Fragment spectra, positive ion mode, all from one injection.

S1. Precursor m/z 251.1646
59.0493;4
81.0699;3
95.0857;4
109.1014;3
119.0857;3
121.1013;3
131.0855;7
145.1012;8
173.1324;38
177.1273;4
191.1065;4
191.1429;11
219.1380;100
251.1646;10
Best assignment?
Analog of Methyl jasmonate (CCC=CCC1C(=O)CCC1CC(=O)OC); mass difference +26.0157, +C2H2. Likely C15H22O3, observed as [M+H]+. Probably C2H2 more (two carbons and a double bond); the site is not known. The scaffold is a hypothesis. It comes off at 8.5 min.
Peak formulas, by exact mass: 81.0699 = C6H9+ | 95.0857 = C7H11+ | 109.1014 = C8H13+ | 119.0857 = C9H11+ | 121.1013 = C9H13+ | 131.0855 = C10H11+ | 145.1012 = C11H13+ | 173.1324 = C13H17+ | 177.1273 = C12H17O+ | 191.1065 = C12H15O2+ | 191.1429 = C13H19O+ | 219.1380 = C14H19O2+ | 251.1646 = precursor

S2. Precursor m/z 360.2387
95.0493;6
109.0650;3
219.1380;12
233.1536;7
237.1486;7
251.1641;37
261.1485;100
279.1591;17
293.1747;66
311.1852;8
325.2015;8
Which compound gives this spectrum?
C18H34NO6+; most likely C18H30O6 as [M+NH4]+. No structure assigned. Estimated probability 1.00. It comes off at 8.6 min.
Peak formulas, by exact mass: 95.0493 = C6H7O+ | 233.1536 = C15H21O2+ | 251.1641 = C15H23O3+ | 261.1485 = C16H21O3+ | 279.1591 = C16H23O4+ | 293.1747 = C17H25O4+ | 311.1852 = C17H27O5+ | 325.2015 = C18H29O5+

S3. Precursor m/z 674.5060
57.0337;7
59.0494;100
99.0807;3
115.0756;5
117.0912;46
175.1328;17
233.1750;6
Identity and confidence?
PPG (11), CC(O)COC(C)COC(C)COC(C)COC(C)COC(C)COC(C)COC(C)COC(C)COC(C)COC(C)CO; C33H68O12, [M+NH4]+. No standard was run. Estimated probability 0.94. It comes off at 8.7 min.
Possible structures for C33H68O12 [M+NH4]+ (probability): PPG (11), CC(O)COC(C)COC(C)COC(C)COC(C)COC(C)COC(C)COC(C)COC(C)COC(C)COC(C)CO (94%) | none of these (6%)
Peak formulas, by exact mass: 57.0337 = C3H5O+ | 59.0494 = C3H7O+ | 115.0756 = C6H11O2+ | 117.0912 = C6H13O2+ | 175.1328 = C9H19O3+ | 233.1750 = C12H25O4+

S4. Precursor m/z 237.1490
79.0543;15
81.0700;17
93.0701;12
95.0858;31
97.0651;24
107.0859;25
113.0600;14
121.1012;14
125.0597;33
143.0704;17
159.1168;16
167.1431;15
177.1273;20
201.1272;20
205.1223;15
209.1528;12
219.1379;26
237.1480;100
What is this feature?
The ion is C14H21O3+. Possibly formed in the source. Estimated probability 1.00. It comes off at 8.9 min.
Peak formulas, by exact mass: 79.0543 = C6H7+ | 81.0700 = C6H9+ | 93.0701 = C7H9+ | 95.0858 = C7H11+ | 97.0651 = C6H9O+ | 107.0859 = C8H11+ | 113.0600 = C6H9O2+ | 121.1012 = C9H13+ | 125.0597 = C7H9O2+ | 143.0704 = C7H11O3+ | 159.1168 = C12H15+ | 167.1431 = C11H19O+ | 177.1273 = C12H17O+ | 201.1272 = C14H17O+ | 205.1223 = C13H17O2+ | 209.1528 = C13H21O2+ | 219.1379 = C14H19O2+ | 237.1480 = precursor

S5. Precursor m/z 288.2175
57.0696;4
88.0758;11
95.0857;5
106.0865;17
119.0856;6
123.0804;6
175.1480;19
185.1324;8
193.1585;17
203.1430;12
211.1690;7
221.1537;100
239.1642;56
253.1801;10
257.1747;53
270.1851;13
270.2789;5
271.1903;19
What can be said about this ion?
The ion is C15H30NO4+. Estimated probability 1.00. It comes off at 8.7 min.
Peak formulas, by exact mass: 95.0857 = C7H11+ | 119.0856 = C9H11+ | 175.1480 = C13H19+ | 185.1324 = C14H17+ | 193.1585 = C13H21O+ | 203.1430 = C14H19O+ | 211.1690 = C13H23O2+ | 221.1537 = C14H21O2+ | 239.1642 = C14H23O3+ | 253.1801 = C15H25O3+ | 257.1747 = C14H25O4+ | 271.1903 = C15H27O4+

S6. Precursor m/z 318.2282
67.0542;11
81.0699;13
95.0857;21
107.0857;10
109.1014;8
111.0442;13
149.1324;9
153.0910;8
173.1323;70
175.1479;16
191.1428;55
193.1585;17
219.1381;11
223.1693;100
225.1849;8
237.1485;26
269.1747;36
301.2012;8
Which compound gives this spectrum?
The ion is C16H32NO5+. Estimated probability 1.00. It comes off at 8.7 min.
Peak formulas, by exact mass: 67.0542 = C5H7+ | 81.0699 = C6H9+ | 95.0857 = C7H11+ | 107.0857 = C8H11+ | 109.1014 = C8H13+ | 111.0442 = C6H7O2+ | 149.1324 = C11H17+ | 153.0910 = C9H13O2+ | 173.1323 = C13H17+ | 175.1479 = C13H19+ | 191.1428 = C13H19O+ | 193.1585 = C13H21O+ | 219.1381 = C14H19O2+ | 223.1693 = C14H23O2+ | 225.1849 = C14H25O2+ | 237.1485 = C14H21O3+ | 269.1747 = C15H25O4+ | 301.2012 = C16H29O5+

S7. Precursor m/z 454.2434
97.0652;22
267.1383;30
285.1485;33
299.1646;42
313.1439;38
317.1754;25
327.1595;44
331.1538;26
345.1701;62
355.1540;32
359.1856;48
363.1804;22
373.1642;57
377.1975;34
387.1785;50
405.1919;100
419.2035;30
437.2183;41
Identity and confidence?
C23H36NO8+; most likely C23H32O8 as [M+NH4]+. No structure assigned. Estimated probability 0.96. It comes off at 8.5 min.
Peak formulas, by exact mass: 97.0652 = C6H9O+ | 317.1754 = C19H25O4+ | 327.1595 = C20H23O4+ | 345.1701 = C20H25O5+ | 355.1540 = C21H23O5+ | 359.1856 = C21H27O5+ | 363.1804 = C20H27O6+ | 373.1642 = C21H25O6+ | 377.1975 = C21H29O6+ | 405.1919 = C22H29O7+ | 437.2183 = C23H33O8+

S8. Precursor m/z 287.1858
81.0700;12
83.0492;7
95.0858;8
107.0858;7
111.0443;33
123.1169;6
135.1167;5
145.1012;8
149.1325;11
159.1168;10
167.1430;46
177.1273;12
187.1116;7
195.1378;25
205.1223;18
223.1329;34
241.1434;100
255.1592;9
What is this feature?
C15H27O5+; most likely C15H26O5 as [M+H]+. No structure assigned. Estimated probability 0.99. It comes off at 8.6 min.
Peak formulas, by exact mass: 81.0700 = C6H9+ | 83.0492 = C5H7O+ | 95.0858 = C7H11+ | 107.0858 = C8H11+ | 111.0443 = C6H7O2+ | 123.1169 = C9H15+ | 135.1167 = C10H15+ | 145.1012 = C11H13+ | 149.1325 = C11H17+ | 159.1168 = C12H15+ | 167.1430 = C11H19O+ | 177.1273 = C12H17O+ | 187.1116 = C13H15O+ | 195.1378 = C12H19O2+ | 205.1223 = C13H17O2+ | 223.1329 = C13H19O3+ | 241.1434 = C13H21O4+ | 255.1592 = C14H23O4+

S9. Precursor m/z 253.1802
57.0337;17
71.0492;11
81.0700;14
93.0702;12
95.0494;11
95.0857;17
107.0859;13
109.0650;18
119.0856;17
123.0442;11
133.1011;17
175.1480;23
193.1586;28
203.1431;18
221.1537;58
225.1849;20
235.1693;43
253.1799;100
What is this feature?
Level 3: related to the [M+H]+ ion of Methyl jasmonate, CCC=CCC1C(=O)CCC1CC(=O)OC, with +C2H4 (+28.0313 Da). So [M+H]+ of C15H24O3. Treat the relationship as a lead only. It comes off at 8.8 min.
Peak formulas, by exact mass: 57.0337 = C3H5O+ | 81.0700 = C6H9+ | 93.0702 = C7H9+ | 95.0494 = C6H7O+ | 95.0857 = C7H11+ | 107.0859 = C8H11+ | 109.0650 = C7H9O+ | 119.0856 = C9H11+ | 133.1011 = C10H13+ | 175.1480 = C13H19+ | 193.1586 = C13H21O+ | 203.1431 = C14H19O+ | 221.1537 = C14H21O2+ | 235.1693 = C15H23O2+ | 253.1799 = precursor

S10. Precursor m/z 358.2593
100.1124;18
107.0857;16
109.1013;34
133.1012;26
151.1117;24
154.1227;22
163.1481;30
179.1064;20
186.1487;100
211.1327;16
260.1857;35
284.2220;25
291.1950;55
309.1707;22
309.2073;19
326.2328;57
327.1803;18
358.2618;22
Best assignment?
The ion is C19H36NO5+. Estimated probability 1.00. It comes off at 8.7 min.
Peak formulas, by exact mass: 107.0857 = C8H11+ | 109.1013 = C8H13+ | 133.1012 = C10H13+ | 151.1117 = C10H15O+ | 154.1227 = C9H16NO+ | 163.1481 = C12H19+ | 179.1064 = C11H15O2+ | 186.1487 = C10H20NO2+ | 211.1327 = C12H19O3+ | 260.1857 = C13H26NO4+ | 284.2220 = C16H30NO3+ | 291.1950 = C18H27O3+ | 309.2073 = C18H29O4+ | 326.2328 = C18H32NO4+ | 358.2618 = precursor

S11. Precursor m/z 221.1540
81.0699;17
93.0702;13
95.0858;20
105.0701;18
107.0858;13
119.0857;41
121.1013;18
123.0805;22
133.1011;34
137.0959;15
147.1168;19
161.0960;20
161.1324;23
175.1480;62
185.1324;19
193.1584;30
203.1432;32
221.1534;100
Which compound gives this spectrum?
The ion is C14H21O2+. Estimated probability 1.00. Possibly an in-source product of S9. It comes off at 8.8 min.
Peak formulas, by exact mass: 81.0699 = C6H9+ | 93.0702 = C7H9+ | 95.0858 = C7H11+ | 105.0701 = C8H9+ | 107.0858 = C8H11+ | 119.0857 = C9H11+ | 121.1013 = C9H13+ | 133.1011 = C10H13+ | 137.0959 = C9H13O+ | 147.1168 = C11H15+ | 161.0960 = C11H13O+ | 161.1324 = C12H17+ | 175.1480 = C13H19+ | 185.1324 = C14H17+ | 193.1584 = C13H21O+ | 203.1432 = C14H19O+ | 221.1534 = precursor

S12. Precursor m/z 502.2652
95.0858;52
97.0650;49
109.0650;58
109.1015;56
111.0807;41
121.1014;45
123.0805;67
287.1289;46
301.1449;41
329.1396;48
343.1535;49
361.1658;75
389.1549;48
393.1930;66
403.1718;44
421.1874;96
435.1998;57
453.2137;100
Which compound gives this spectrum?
C24H40NO10+; most likely C24H36O10 as [M+NH4]+. No structure assigned. Estimated probability 0.94. It comes off at 8.7 min.
Peak formulas, by exact mass: 95.0858 = C7H11+ | 97.0650 = C6H9O+ | 109.0650 = C7H9O+ | 109.1015 = C8H13+ | 111.0807 = C7H11O+ | 121.1014 = C9H13+ | 421.1874 = C22H29O8+ | 435.1998 = C23H31O8+ | 453.2137 = C23H33O9+

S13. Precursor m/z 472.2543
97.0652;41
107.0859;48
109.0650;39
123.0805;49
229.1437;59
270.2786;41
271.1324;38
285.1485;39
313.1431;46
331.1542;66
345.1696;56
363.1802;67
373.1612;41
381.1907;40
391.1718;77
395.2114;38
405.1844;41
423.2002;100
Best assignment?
The ion is C23H38NO9+. Estimated probability 0.91. It comes off at 8.8 min.
Peak formulas, by exact mass: 97.0652 = C6H9O+ | 107.0859 = C8H11+ | 109.0650 = C7H9O+ | 229.1437 = C12H21O4+ | 345.1696 = C20H25O5+ | 363.1802 = C20H27O6+ | 381.1907 = C20H29O7+ | 423.2002 = C22H31O8+

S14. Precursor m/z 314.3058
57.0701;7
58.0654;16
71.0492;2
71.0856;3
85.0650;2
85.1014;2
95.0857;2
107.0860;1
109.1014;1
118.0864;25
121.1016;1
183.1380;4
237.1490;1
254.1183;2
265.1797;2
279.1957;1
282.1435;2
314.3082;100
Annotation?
Unassigned. It comes off at 8.7 min.

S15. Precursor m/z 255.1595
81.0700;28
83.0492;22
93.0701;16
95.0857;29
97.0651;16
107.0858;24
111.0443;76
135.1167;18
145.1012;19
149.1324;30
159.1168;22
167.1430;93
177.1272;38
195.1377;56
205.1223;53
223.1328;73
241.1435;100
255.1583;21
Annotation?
The ion is C14H23O4+. Estimated probability 1.00. It comes off at 8.6 min.
Peak formulas, by exact mass: 81.0700 = C6H9+ | 83.0492 = C5H7O+ | 93.0701 = C7H9+ | 95.0857 = C7H11+ | 97.0651 = C6H9O+ | 107.0858 = C8H11+ | 111.0443 = C6H7O2+ | 135.1167 = C10H15+ | 145.1012 = C11H13+ | 149.1324 = C11H17+ | 159.1168 = C12H15+ | 167.1430 = C11H19O+ | 177.1272 = C12H17O+ | 195.1377 = C12H19O2+ | 205.1223 = C13H17O2+ | 223.1328 = C13H19O3+ | 241.1435 = C13H21O4+ | 255.1583 = precursor

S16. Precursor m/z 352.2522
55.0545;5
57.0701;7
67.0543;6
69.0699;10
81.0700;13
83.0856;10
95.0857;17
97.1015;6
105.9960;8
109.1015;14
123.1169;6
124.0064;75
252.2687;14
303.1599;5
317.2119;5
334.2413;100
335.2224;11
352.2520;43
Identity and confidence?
C17H38NO4S+; most likely C17H37NO4S as [M+H]+. No structure assigned. Estimated probability 0.95. It comes off at 8.8 min.
Possible structures for C17H37NO4S [M+H]+ (probability): Capnine, CC(C)CCCCCCCCCCCC(O)C(N)CS(=O)(=O)O (30%) | CCCCCCCCCCCCCCC(O)C(N)CS(=O)(=O)O (in silico) (8%) | none of these (62%)
Peak formulas, by exact mass: 55.0545 = C4H7+ | 57.0701 = C4H9+ | 67.0543 = C5H7+ | 69.0699 = C5H9+ | 81.0700 = C6H9+ | 83.0856 = C6H11+ | 95.0857 = C7H11+ | 97.1015 = C7H13+ | 105.9960 = C2H4NO2S+ | 109.1015 = C8H13+ | 123.1169 = C9H15+ | 124.0064 = C2H6NO3S+ | 252.2687 = C17H34N+ | 334.2413 = C17H36NO3S+ | 352.2520 = precursor

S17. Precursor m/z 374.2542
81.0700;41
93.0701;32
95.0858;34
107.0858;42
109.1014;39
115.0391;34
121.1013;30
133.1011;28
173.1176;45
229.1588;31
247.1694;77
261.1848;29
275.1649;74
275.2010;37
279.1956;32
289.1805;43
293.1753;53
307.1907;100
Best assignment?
C19H36NO6+; most likely C19H32O6 as [M+NH4]+. No structure assigned. Estimated probability 0.94. It comes off at 8.6 min.
Peak formulas, by exact mass: 81.0700 = C6H9+ | 93.0701 = C7H9+ | 95.0858 = C7H11+ | 107.0858 = C8H11+ | 109.1014 = C8H13+ | 115.0391 = C5H7O3+ | 121.1013 = C9H13+ | 133.1011 = C10H13+ | 173.1176 = C9H17O3+ | 229.1588 = C16H21O+ | 247.1694 = C16H23O2+ | 261.1848 = C17H25O2+ | 275.1649 = C17H23O3+ | 275.2010 = C18H27O2+ | 279.1956 = C17H27O3+ | 289.1805 = C18H25O3+ | 293.1753 = C17H25O4+ | 307.1907 = C18H27O4+

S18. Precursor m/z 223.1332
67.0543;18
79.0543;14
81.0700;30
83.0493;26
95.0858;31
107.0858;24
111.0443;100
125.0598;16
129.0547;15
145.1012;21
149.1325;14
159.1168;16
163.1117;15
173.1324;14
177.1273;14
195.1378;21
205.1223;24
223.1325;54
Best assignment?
The ion is C13H19O3+. Estimated probability 1.00. Co-elutes with S15, which gives this ion as a fragment: possibly formed in the source. It comes off at 8.6 min.
Peak formulas, by exact mass: 67.0543 = C5H7+ | 79.0543 = C6H7+ | 81.0700 = C6H9+ | 83.0493 = C5H7O+ | 95.0858 = C7H11+ | 107.0858 = C8H11+ | 111.0443 = C6H7O2+ | 125.0598 = C7H9O2+ | 129.0547 = C6H9O3+ | 145.1012 = C11H13+ | 149.1325 = C11H17+ | 159.1168 = C12H15+ | 163.1117 = C11H15O+ | 177.1273 = C12H17O+ | 195.1378 = C12H19O2+ | 205.1223 = C13H17O2+ | 223.1325 = precursor

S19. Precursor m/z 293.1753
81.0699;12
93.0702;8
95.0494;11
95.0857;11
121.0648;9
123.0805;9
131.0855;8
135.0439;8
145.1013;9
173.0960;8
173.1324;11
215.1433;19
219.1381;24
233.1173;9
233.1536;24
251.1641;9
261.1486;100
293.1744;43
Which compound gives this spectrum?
The ion is C17H25O4+. Estimated probability 1.00. It comes off at 8.6 min.
Peak formulas, by exact mass: 81.0699 = C6H9+ | 93.0702 = C7H9+ | 95.0494 = C6H7O+ | 95.0857 = C7H11+ | 121.0648 = C8H9O+ | 131.0855 = C10H11+ | 135.0439 = C8H7O2+ | 145.1013 = C11H13+ | 173.0960 = C12H13O+ | 173.1324 = C13H17+ | 215.1433 = C15H19O+ | 219.1381 = C14H19O2+ | 233.1173 = C14H17O3+ | 233.1536 = C15H21O2+ | 251.1641 = C15H23O3+ | 261.1486 = C16H21O3+ | 293.1744 = precursor

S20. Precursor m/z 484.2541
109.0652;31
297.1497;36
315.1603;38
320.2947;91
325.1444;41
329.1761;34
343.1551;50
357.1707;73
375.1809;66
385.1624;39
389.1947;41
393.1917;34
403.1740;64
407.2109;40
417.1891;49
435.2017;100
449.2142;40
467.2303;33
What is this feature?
The ion is C24H38NO9+. Estimated probability 1.00. It comes off at 8.6 min.
Peak formulas, by exact mass: 109.0652 = C7H9O+ | 357.1707 = C21H25O5+ | 375.1809 = C21H27O6+ | 389.1947 = C22H29O6+ | 393.1917 = C21H29O7+ | 403.1740 = C22H27O7+ | 435.2017 = C23H31O8+

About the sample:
Listed for the study as a whole: environmental samples, Synechococcus
Mass spectrometer: Q Exactive
Method: positive mode, Q Exactive, MS2 DDA
Material: marine DOM extract with 45 ug/mL algae extract added
Study: DOM LCMS Interlab Ring Trial - Lab 2
Keywords: Interlab DOM LCMS ring trial
